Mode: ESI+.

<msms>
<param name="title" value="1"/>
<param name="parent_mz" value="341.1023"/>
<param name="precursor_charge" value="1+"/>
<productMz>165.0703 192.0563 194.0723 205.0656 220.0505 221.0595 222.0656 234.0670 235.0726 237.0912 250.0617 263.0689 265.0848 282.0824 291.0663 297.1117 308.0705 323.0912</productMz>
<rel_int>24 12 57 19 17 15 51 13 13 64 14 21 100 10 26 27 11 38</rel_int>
<ann>"C13H9+" "" "" "C15H9O+" "" "C15H9O2+" "" "" "" "C16H13O2+" "" "C17H11O3+" "C17H13O3+" "" "C18H11O4+" "C18H17O4+" "" "C19H15O5+"</ann>
</msms>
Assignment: C19H17O6+; most likely C19H16O6 as [M+H]+. No structure assigned. Confidence 0.96. Retention time: 11.5 min.

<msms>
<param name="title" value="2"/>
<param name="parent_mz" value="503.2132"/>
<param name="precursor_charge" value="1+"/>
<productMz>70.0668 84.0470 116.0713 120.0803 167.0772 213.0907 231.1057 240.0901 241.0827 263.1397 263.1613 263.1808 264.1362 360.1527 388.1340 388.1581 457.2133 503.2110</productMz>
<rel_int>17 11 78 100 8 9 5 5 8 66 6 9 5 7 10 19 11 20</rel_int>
<ann>"" "" "C5H10NO2+" "C8H10N+" "" "C14H13O2+" "" "" "C10H13N2O5+" "C14H19N2O3+" "C11H23N2O5+" "C20H23+" "" "" "" "" "" "precursor"</ann>
</msms>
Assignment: C24H31N4O8+; most likely C24H30N4O8 as [M+H]+. No structure assigned. Confidence 0.95. Retention time: 11.7 min.
Chance of each structure: O=C(O)CCC(NC(=O)C1CCC(=O)N1)C(=O)NC(Cc1ccccc1)C(=O)N1CCCC1C(=O)O as [M+H]+ (in silico) 14% | NC(CCC(=O)O)C(=O)NC(CCC(=O)O)C(=O)NC(Cc1ccccc1)C(=O)N1CCCC1C(=O)O as [M+H-H2O]+ (in silico) 4% | not listed 82%

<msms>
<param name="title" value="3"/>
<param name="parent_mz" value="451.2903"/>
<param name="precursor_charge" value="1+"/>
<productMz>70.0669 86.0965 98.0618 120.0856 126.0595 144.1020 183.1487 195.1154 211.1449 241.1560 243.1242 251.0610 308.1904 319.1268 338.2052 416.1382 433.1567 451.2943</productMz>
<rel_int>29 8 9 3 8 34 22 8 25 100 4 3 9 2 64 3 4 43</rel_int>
<ann>"" "C5H12N+" "" "" "" "C7H14NO2+" "C10H19N2O+" "" "C11H19N2O2+" "C12H21N2O3+" "" "" "" "" "C17H28N3O4+" "" "" "precursor"</ann>
</msms>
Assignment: C23H39N4O5+; most likely C23H38N4O5 as [M+H]+. No structure assigned. Confidence 0.99. Retention time: 11.7 min.

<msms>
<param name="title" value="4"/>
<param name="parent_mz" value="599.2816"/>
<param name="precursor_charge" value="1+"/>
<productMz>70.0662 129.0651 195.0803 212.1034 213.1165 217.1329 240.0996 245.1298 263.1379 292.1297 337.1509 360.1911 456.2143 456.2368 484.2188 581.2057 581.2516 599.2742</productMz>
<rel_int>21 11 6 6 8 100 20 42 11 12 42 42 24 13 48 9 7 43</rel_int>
<ann>"C4H8N+" "C5H9N2O2+" "C14H11O+" "C9H14N3O3+" "" "C13H17N2O+" "" "C14H17N2O2+" "" "C14H18N3O4+" "C15H21N4O5+" "C19H26N3O4+" "C24H30N3O6+" "" "C24H30N5O6+" "" "" ""</ann>
</msms>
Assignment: C29H39N6O8+; most likely C29H38N6O8 as [M+H]+. No structure assigned. Confidence 0.98. Retention time: 11.7 min.
Chance of each structure for C29H38N6O8 [M+H]+: NC(=O)CCC(NC(=O)C1CCC(=O)N1)C(=O)N1CCCC1C(=O)NC(Cc1ccccc1)C(=O)N1CCCC1C(=O)O (in silico) 18% | not listed 82%

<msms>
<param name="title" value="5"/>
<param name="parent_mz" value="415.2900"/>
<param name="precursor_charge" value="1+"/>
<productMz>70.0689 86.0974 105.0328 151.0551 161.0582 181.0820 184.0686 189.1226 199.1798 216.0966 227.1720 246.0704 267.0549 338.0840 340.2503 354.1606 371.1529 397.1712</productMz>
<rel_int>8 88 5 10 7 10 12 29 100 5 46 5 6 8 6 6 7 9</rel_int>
<ann>"" "C5H12N+" "C7H5O+" "C12H7+" "" "C5H13N2O5+" "" "C8H17N2O3+" "C11H23N2O+" "C8H14N3O4+" "" "" "" "" "C19H34NO4+" "" "" ""</ann>
</msms>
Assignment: C20H39N4O5+; most likely C20H38N4O5 as [M+H]+. No structure assigned. Confidence 0.93. Retention time: 11.7 min.

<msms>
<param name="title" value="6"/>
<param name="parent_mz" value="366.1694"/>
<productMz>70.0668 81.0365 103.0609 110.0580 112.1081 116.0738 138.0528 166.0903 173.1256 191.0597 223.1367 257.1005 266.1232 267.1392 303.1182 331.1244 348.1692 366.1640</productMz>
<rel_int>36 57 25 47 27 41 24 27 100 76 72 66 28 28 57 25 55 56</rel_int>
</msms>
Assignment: Unassigned. Retention time: 11.7 min.

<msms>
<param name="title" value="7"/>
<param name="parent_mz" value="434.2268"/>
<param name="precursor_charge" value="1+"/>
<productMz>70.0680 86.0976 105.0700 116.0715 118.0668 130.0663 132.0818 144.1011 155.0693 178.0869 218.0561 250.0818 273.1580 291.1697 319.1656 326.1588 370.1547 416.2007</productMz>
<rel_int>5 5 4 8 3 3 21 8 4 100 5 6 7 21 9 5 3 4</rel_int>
<ann>"" "C5H12N+" "" "C5H10NO2+" "" "" "C9H10N+" "C7H14NO2+" "" "C10H12NO2+" "C10H8N3O3+" "C11H12N3O4+" "" "C16H23N2O3+" "C17H23N2O4+" "C16H24NO6+" "" ""</ann>
</msms>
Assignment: C22H32N3O6+; most likely C22H31N3O6 as [M+H]+. No structure assigned. Confidence 0.93. Retention time: 11.5 min.

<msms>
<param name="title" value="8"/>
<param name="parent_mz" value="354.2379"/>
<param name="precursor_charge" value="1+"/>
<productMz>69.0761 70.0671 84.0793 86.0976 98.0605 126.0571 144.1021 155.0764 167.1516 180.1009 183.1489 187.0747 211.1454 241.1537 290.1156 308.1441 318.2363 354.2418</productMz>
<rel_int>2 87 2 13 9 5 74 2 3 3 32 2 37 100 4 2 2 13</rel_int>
<ann>"" "" "" "C5H12N+" "C5H8NO+" "" "C7H14NO2+" "" "" "" "C10H19N2O+" "" "C11H19N2O2+" "C12H21N2O3+" "" "" "" "precursor"</ann>
</msms>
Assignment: C18H32N3O4+; most likely C18H31N3O4 as [M+H]+. No structure assigned. Confidence 1.00. Retention time: 11.5 min.

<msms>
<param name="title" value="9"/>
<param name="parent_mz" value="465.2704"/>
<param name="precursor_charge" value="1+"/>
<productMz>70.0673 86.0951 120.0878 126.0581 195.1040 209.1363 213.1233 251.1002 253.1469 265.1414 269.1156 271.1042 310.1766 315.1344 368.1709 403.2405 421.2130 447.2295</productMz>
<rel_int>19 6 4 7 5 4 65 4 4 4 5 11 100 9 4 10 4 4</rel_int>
<ann>"" "" "" "" "" "" "C10H17N2O3+" "" "" "C10H21N2O6+" "" "C10H15N4O5+" "C15H24N3O4+" "" "" "" "" ""</ann>
</msms>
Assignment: C23H37N4O6+; most likely C23H36N4O6 as [M+H]+. No structure assigned. Confidence 0.94. Retention time: 11.7 min.

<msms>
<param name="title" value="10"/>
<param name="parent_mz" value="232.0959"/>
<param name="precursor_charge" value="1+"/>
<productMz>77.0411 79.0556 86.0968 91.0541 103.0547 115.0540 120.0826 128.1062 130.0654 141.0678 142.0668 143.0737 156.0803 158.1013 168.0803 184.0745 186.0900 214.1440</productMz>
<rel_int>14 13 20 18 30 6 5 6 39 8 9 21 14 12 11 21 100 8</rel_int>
<ann>"" "" "" "C7H7+" "C8H7+" "C9H7+" "" "" "C9H8N+" "" "" "" "C11H10N+" "" "C12H10N+" "C12H10NO+" "C12H12NO+" ""</ann>
</msms>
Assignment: C13H14NO3+; most likely C13H13NO3 as [M+H]+. No structure assigned. Confidence 0.89. Retention time: 11.6 min.
Chance of each structure for C13H13NO3 [M+H]+: 2-(furan-2-ylamino)-3-phenylpropanoic acid, O=C(O)C(Cc1ccccc1)Nc1ccco1 14% | O=C(O)C(Cc1ccccc1)N1CC=CC1=O (in silico) 14% | 2-(but-3-ynoylamino)-3-phenylpropanoic acid, C#CCC(=O)NC(Cc1ccccc1)C(=O)O 3% | not listed 69%

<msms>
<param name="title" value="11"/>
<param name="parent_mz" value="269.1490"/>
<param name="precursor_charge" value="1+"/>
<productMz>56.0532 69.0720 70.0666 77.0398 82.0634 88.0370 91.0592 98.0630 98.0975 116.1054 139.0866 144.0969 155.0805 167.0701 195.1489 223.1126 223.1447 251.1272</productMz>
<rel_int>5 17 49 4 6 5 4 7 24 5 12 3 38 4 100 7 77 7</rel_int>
<ann>"" "" "" "" "" "" "" "" "C6H12N+" "" "C7H11N2O+" "" "C7H11N2O2+" "" "C11H19N2O+" "" "C12H19N2O2+" ""</ann>
</msms>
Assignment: C13H21N2O4+; most likely C13H20N2O4 as [M+H]+. No structure assigned. Likely class: Carboxylic acids and derivatives. Confidence 0.97. Retention time: 11.6 min.
Chance of each structure for C13H20N2O4 [M+H]+: CC(C)CC(C(=O)O)N1CC(=O)N2CCCC2C1=O (in silico) 12% | not listed 88%

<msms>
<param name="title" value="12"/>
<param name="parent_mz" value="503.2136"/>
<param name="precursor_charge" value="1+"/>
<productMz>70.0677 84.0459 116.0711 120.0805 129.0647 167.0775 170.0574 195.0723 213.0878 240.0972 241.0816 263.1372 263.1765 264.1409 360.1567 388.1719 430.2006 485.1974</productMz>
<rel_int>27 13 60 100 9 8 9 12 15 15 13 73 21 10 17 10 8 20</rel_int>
<ann>"" "" "C5H10NO2+" "C8H10N+" "C5H9N2O2+" "" "" "C4H11N4O5+" "C9H13N2O4+" "C10H14N3O4+" "C10H13N2O5+" "" "C15H23N2O2+" "" "C18H22N3O5+" "C16H26N3O8+" "C22H28N3O6+" ""</ann>
</msms>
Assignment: C24H31N4O8+; most likely C24H30N4O8 as [M+H]+. No structure assigned. Confidence 0.93. Retention time: 11.6 min.
Chance of each structure: O=C(O)CCC(NC(=O)C1CCC(=O)N1)C(=O)NC(Cc1ccccc1)C(=O)N1CCCC1C(=O)O as [M+H]+ (in silico) 14% | NC(CCC(=O)O)C(=O)NC(CCC(=O)O)C(=O)NC(Cc1ccccc1)C(=O)N1CCCC1C(=O)O as [M+H-H2O]+ (in silico) 4% | not listed 82%

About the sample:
Source given for the study: vinegar
Acquired on: Agilent 5977B,  TripleTOF5600
Material: commercial vinegar
Dataset: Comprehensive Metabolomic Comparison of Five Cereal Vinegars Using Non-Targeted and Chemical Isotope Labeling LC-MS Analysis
Keywords: GC-MS, LC-MS
